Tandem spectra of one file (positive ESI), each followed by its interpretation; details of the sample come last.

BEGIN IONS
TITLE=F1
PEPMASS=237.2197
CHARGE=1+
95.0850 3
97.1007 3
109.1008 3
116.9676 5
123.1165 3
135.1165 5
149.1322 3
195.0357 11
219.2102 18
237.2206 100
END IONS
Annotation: Composition C16H29O+; not identified further. Estimated probability 0.99. RT 1209 s.
Peak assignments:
95.0850 C7H11+
97.1007 C7H13+
109.1008 C8H13+
123.1165 C9H15+
135.1165 C10H15+
149.1322 C11H17+ (C5H12O lost)
219.2102 C16H27+ (H2O lost)
237.2206 precursor

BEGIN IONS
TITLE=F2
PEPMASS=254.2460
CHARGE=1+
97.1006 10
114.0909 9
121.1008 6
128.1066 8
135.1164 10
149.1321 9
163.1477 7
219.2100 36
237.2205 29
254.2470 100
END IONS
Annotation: C16H32NO+; most likely C16H31NO as [M+H]+. No structure assigned. Estimated probability 0.91. RT 1282 s.
Peak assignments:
97.1006 C7H13+
114.0909 C6H12NO+
121.1008 C9H13+
128.1066 C7H14NO+
135.1164 C10H15+
219.2100 C16H27+ (H2O + NH3 lost)
237.2205 C16H29O+ (NH3 lost)
254.2470 precursor

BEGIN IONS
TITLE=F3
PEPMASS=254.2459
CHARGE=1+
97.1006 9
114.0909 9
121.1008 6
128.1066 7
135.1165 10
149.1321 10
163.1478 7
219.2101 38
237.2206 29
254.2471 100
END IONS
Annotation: C16H32NO+; most likely C16H31NO as [M+H]+. No structure assigned. Estimated probability 0.91. RT 1217 s.
Peak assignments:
97.1006 C7H13+
114.0909 C6H12NO+
121.1008 C9H13+
128.1066 C7H14NO+
135.1165 C10H15+
219.2101 C16H27+ (H2O + NH3 lost)
237.2206 C16H29O+ (NH3 lost)
254.2471 precursor

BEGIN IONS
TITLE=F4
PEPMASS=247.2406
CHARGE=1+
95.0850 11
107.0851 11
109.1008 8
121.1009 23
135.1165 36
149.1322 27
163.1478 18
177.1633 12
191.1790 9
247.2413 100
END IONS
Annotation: Composition C18H31+; not identified further. Possibly formed in the source. Estimated probability 1.00. RT 1529 s.
Peak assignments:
95.0850 C7H11+
107.0851 C8H11+
109.1008 C8H13+
121.1009 C9H13+
135.1165 C10H15+
149.1322 C11H17+ (C7H14 lost)
163.1478 C12H19+ (C6H12 lost)
177.1633 C13H21+ (C5H10 lost)
191.1790 C14H23+ (C4H8 lost)
247.2413 precursor

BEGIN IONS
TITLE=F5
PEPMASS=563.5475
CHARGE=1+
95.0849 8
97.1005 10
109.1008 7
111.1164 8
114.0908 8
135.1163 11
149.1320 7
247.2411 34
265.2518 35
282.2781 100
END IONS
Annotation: Composition C36H71N2O2+; not identified further. Class: Fatty Acyls. Estimated probability 1.00. RT 1528 s.
Peak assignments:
95.0849 C7H11+
97.1005 C7H13+
109.1008 C8H13+
111.1164 C8H15+
114.0908 C6H12NO+
135.1163 C10H15+
149.1320 C11H17+
247.2411 C18H31+
265.2518 C18H33O+
282.2781 C18H36NO+

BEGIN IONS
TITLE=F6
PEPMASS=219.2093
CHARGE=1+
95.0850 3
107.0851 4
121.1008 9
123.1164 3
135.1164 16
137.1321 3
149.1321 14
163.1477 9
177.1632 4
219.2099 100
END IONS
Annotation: Composition C16H27+; not identified further. Estimated probability 1.00. RT 1252 s.
Peak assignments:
95.0850 C7H11+
107.0851 C8H11+
121.1008 C9H13+ (C7H14 lost)
123.1164 C9H15+ (C7H12 lost)
135.1164 C10H15+ (C6H12 lost)
137.1321 C10H17+ (C6H10 lost)
149.1321 C11H17+ (C5H10 lost)
163.1477 C12H19+ (C4H8 lost)
177.1632 C13H21+ (C3H6 lost)
219.2099 precursor

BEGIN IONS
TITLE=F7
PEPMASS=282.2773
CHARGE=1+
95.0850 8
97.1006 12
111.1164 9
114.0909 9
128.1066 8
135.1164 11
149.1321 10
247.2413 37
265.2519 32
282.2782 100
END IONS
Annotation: Composition C18H36NO+; not identified further. Class: Fatty Acyls. Estimated probability 1.00. RT 1527 s.
Peak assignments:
95.0850 C7H11+
97.1006 C7H13+
111.1164 C8H15+
114.0909 C6H12NO+
128.1066 C7H14NO+
135.1164 C10H15+
149.1321 C11H17+
247.2413 C18H31+ (H2O + NH3 lost)
265.2519 C18H33O+ (NH3 lost)
282.2782 precursor

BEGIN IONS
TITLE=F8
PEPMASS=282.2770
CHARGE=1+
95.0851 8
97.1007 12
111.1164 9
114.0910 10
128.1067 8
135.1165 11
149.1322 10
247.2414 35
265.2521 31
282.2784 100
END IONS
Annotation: Composition C18H36NO+; not identified further. Estimated probability 1.00. RT 1465 s.
Peak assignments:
95.0851 C7H11+
97.1007 C7H13+
111.1164 C8H15+
114.0910 C6H12NO+
128.1067 C7H14NO+
135.1165 C10H15+
149.1322 C11H17+
247.2414 C18H31+ (H2O + NH3 lost)
265.2521 C18H33O+ (NH3 lost)
282.2784 precursor

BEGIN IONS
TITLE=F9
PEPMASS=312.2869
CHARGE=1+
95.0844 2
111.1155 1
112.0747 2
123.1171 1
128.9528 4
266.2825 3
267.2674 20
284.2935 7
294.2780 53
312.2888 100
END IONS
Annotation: Composition C19H38NO2+; not identified further. Estimated probability 0.95. RT 1321 s.
Peak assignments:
266.2825 C18H36N+ (CH2O2 lost)
267.2674 C18H35O+ (CH3NO lost)
284.2935 C18H38NO+ (CO lost)
294.2780 C19H36NO+ (H2O lost)
312.2888 precursor
Structure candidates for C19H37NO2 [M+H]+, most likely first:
CCCCCCCCCCCCCC=CC(O)C(C)NC=O (in silico) (0.07)
N-(3-oxopropyl)hexadecanamide, CCCCCCCCCCCCCCCC(=O)NCCC=O (0.04)
none of these (0.89)

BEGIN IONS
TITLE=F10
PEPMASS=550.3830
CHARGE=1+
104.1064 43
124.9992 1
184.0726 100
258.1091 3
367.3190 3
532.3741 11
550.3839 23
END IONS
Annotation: LPC 20:1, C28H56NO7P, [M+H]+; lysophosphatidylcholine by its class-specific fragments. RT 1452 s.
Peak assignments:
104.1064 C5H14NO+
184.0726 C5H15NO4P+
532.3741 C28H55NO6P+ (H2O lost)
550.3839 precursor

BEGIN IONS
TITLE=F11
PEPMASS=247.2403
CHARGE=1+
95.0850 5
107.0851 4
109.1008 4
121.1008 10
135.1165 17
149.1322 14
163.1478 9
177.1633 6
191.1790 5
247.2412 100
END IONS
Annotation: Composition C18H31+; not identified further. Possibly formed in the source. Estimated probability 1.00. RT 1467 s.
Peak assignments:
95.0850 C7H11+
107.0851 C8H11+
109.1008 C8H13+
121.1008 C9H13+
135.1165 C10H15+
149.1322 C11H17+ (C7H14 lost)
163.1478 C12H19+ (C6H12 lost)
177.1633 C13H21+ (C5H10 lost)
191.1790 C14H23+ (C4H8 lost)
247.2412 precursor

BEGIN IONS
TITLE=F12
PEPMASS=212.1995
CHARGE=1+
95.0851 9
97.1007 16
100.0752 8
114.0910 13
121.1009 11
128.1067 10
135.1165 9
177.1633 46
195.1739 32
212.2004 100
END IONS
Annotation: Composition C13H26NO+; not identified further. Estimated probability 0.99. RT 1483 s.
Peak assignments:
95.0851 C7H11+
97.1007 C7H13+
100.0752 C5H10NO+
114.0910 C6H12NO+ (C7H14 lost)
128.1067 C7H14NO+ (C6H12 lost)
135.1165 C10H15+ (C3H11NO lost)
177.1633 C13H21+ (H2O + NH3 lost)
195.1739 C13H23O+ (NH3 lost)
212.2004 precursor

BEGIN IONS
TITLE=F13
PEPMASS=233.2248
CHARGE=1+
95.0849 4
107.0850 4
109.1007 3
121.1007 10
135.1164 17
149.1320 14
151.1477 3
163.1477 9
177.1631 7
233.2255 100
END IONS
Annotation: Composition C17H29+; not identified further. Estimated probability 1.00. RT 1345 s.
Peak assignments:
95.0849 C7H11+
107.0850 C8H11+
109.1007 C8H13+
121.1007 C9H13+
135.1164 C10H15+ (C7H14 lost)
149.1320 C11H17+ (C6H12 lost)
151.1477 C11H19+ (C6H10 lost)
163.1477 C12H19+ (C5H10 lost)
177.1631 C13H21+ (C4H8 lost)
233.2255 precursor

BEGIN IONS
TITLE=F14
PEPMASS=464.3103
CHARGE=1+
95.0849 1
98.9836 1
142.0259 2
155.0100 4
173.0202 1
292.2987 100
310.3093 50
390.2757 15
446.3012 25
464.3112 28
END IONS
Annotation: [M+H]+ of LPE O-18:2, C23H46NO6P. Estimated probability 0.95. RT 1347 s.
Peak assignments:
292.2987 C20H38N+
310.3093 C20H40NO+
390.2757 C20H41NO4P+ (C3H6O2 lost)
446.3012 C23H45NO5P+ (H2O lost)
464.3112 precursor

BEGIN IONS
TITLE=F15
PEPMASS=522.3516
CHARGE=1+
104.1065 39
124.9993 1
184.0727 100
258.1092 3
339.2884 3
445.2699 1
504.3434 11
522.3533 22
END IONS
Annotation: LPC 18:1, C26H52NO7P, [M+H]+; lysophosphatidylcholine by its class-specific fragments. The chain is known only by its carbons and double bonds. RT 1187 s.
Peak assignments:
104.1065 C5H14NO+
184.0727 C5H15NO4P+
504.3434 C26H51NO6P+ (H2O lost)
522.3533 precursor

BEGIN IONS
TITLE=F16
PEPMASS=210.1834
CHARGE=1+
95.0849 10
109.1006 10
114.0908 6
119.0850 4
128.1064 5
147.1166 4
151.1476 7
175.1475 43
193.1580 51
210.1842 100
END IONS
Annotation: Composition C13H24NO+; not identified further. Estimated probability 0.99. RT 1311 s.
Peak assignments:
95.0849 C7H11+
109.1006 C8H13+
114.0908 C6H12NO+ (C7H12 lost)
128.1064 C7H14NO+ (C6H10 lost)
147.1166 C11H15+ (C2H9NO lost)
151.1476 C11H19+ (C2H5NO lost)
175.1475 C13H19+ (H2O + NH3 lost)
193.1580 C13H21O+ (NH3 lost)
210.1842 precursor

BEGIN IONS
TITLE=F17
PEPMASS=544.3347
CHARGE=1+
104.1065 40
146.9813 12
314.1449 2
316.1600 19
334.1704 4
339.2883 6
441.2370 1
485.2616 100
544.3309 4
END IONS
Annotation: C26H52NO7P, [M+Na]+: LPC 18:1 or an isomer (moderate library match). RT 1207 s.
Peak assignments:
104.1065 C5H14NO+
146.9813 C2H5NaO4P+
339.2883 C21H39O3+
441.2370 C21H39NaO6P+
485.2616 C23H43NaO7P+ (C3H9N lost)
544.3309 precursor

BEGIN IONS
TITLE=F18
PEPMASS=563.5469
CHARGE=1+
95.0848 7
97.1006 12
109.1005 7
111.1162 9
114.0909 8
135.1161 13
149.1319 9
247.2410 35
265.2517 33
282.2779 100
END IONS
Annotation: Composition C36H71N2O2+; not identified further. Class: Fatty Acyls. Estimated probability 1.00. RT 1466 s.
Peak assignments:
95.0848 C7H11+
97.1006 C7H13+
109.1005 C8H13+
111.1162 C8H15+
114.0909 C6H12NO+
135.1161 C10H15+
149.1319 C11H17+
247.2410 C18H31+
265.2517 C18H33O+
282.2779 C18H36NO+

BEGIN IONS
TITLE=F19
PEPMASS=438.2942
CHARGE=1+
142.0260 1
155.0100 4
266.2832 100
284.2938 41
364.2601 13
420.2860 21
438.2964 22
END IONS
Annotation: [M+H]+ of LPE O-16:1, C21H44NO6P; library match, given at the level the spectrum supports. RT 1289 s.
Peak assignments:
142.0260 C2H9NO4P+
155.0100 C3H8O5P+
266.2832 C18H36N+
284.2938 C18H38NO+
364.2601 C18H39NO4P+ (C3H6O2 lost)
420.2860 C21H43NO5P+ (H2O lost)
438.2964 precursor

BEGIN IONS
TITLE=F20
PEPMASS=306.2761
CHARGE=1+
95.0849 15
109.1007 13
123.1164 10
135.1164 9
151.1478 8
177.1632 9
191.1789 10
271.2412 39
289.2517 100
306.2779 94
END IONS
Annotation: Composition C20H36NO+; not identified further. Estimated probability 1.00. RT 1402 s.
Peak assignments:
95.0849 C7H11+
109.1007 C8H13+
123.1164 C9H15+
135.1164 C10H15+
151.1478 C11H19+
177.1632 C13H21+
191.1789 C14H23+
271.2412 C20H31+ (H2O + NH3 lost)
289.2517 C20H33O+ (NH3 lost)
306.2779 precursor

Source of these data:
Source: Homo sapiens
Instrument: LTQ Orbitrap Velos
Preparation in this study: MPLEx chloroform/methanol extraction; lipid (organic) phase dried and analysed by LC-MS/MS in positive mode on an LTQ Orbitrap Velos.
Material: Calu-3 2B4 cells
Time: 18 hours
Treatment: mock infection
Method: lipidomics, positive mode
Study: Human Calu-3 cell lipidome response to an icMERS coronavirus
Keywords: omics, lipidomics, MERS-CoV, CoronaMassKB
